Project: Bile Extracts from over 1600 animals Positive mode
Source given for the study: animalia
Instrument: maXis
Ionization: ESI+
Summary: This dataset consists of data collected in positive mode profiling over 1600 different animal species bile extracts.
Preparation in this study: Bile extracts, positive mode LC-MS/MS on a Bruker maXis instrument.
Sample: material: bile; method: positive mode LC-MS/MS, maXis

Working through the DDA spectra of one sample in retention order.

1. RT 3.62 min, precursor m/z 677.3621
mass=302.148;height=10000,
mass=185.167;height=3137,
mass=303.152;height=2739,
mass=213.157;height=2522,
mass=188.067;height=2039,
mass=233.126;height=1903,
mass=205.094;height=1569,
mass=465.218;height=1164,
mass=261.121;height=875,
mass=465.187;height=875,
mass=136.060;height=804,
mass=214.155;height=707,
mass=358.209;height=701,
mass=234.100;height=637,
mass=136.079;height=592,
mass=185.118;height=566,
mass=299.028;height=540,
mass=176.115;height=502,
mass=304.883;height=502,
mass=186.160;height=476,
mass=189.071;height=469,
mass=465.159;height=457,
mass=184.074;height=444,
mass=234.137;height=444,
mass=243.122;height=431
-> Likely formula C36H48N6O7 ([M+H]+, ion C36H49N6O7+). (p = 0.93).
Peaks:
  465.218 C27H31NO6+•
  465.187 C23H25N6O5+
  358.209 C15H28N5O5+
  243.122 C12H19O5+
  234.100 C10H12N5O2+
  214.155 C10H20N3O2+
  205.094 C6H13N4O4+
  188.067 C6H10N3O4+
  186.160 C9H20N3O+
  185.118 C10H17O3+
  136.060 C4H10NO4+
Candidates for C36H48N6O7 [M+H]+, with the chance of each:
  CCC(C)C(N)C(=O)NC(C(=O)NC(Cc1ccc(O)cc1)C(=O)N1CCCC1C(=O)NC(Cc1c[nH]c2ccccc12)C(=O)O)C(C)C, p=0.20
  CCC(C)C(NC(=O)C(N)C(C)C)C(=O)NC(Cc1ccc(O)cc1)C(=O)N1CCCC1C(=O)NC(Cc1c[nH]c2ccccc12)C(=O)O (in silico), p=0.13
  none of these, p=0.67

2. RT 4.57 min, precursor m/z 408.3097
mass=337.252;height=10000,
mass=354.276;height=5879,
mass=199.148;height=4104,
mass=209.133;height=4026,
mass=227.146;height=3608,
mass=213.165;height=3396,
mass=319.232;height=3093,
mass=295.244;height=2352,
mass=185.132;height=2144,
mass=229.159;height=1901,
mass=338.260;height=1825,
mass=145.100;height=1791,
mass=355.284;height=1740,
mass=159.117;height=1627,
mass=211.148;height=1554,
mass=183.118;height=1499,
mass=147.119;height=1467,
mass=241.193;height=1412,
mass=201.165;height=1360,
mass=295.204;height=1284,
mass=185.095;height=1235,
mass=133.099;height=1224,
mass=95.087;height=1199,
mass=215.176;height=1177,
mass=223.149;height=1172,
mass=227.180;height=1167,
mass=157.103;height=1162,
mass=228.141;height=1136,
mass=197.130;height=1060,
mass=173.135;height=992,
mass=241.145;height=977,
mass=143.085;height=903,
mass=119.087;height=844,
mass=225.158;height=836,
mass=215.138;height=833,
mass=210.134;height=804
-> The ion is C24H42NO4+. Likely class: Steroids and steroid derivatives. (p = 0.99).
Peaks:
  355.284 C21H39O4+ loss of C3H3N
  338.260 C24H34O+•
  337.252 C24H33O+ loss of H9NO3
  295.244 C22H31+
  295.204 C21H27O+
  241.145 C13H21O4+
  223.149 C17H19+
  213.165 C16H21+
  211.148 C16H19+
  209.133 C16H17+
  201.165 C15H21+
  199.148 C15H19+
  185.132 C14H17+
  185.095 C13H13O+
  159.117 C12H15+
  143.085 C11H11+

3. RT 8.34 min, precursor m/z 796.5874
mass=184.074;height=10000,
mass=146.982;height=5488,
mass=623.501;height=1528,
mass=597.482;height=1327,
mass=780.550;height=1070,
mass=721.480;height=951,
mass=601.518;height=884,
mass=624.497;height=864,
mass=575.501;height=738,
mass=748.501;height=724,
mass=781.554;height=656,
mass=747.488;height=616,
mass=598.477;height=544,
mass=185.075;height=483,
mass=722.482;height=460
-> Likely formula C45H82NO8P ([M+H]+, ion C45H83NO8P+). Likely class: Glycerophospholipids. (p = 0.95).
Peaks:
  780.550 C44H79NO8P+ loss of CH4
  624.497 C33H71NO7P+
  623.501 C34H72O7P+
  601.518 C39H69O4+
  598.477 C31H69NO7P+
  597.482 C32H70O7P+
  575.501 C37H67O4+

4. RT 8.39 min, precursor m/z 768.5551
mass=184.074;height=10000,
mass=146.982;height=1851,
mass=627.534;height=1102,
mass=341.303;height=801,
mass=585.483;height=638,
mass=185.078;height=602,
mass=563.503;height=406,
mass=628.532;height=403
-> The ion is C43H79NO8P+. Likely class: Glycerophospholipids. (p = 0.95).
Peaks:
  628.532 C40H70NO4+
  627.534 C41H71O4+
  563.503 C36H67O4+
  341.303 C21H41O3+

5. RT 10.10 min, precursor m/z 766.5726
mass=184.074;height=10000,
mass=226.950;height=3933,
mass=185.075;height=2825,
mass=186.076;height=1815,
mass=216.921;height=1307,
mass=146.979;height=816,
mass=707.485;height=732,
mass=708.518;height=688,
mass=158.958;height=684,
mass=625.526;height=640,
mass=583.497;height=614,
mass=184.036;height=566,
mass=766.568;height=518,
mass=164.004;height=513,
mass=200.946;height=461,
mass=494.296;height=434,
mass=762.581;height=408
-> The ion is C44H81NO7P+. Likely class: Glycerophospholipids. (p = 0.98).
Peaks:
  766.568 precursor
  184.036 C4H11NO5P+
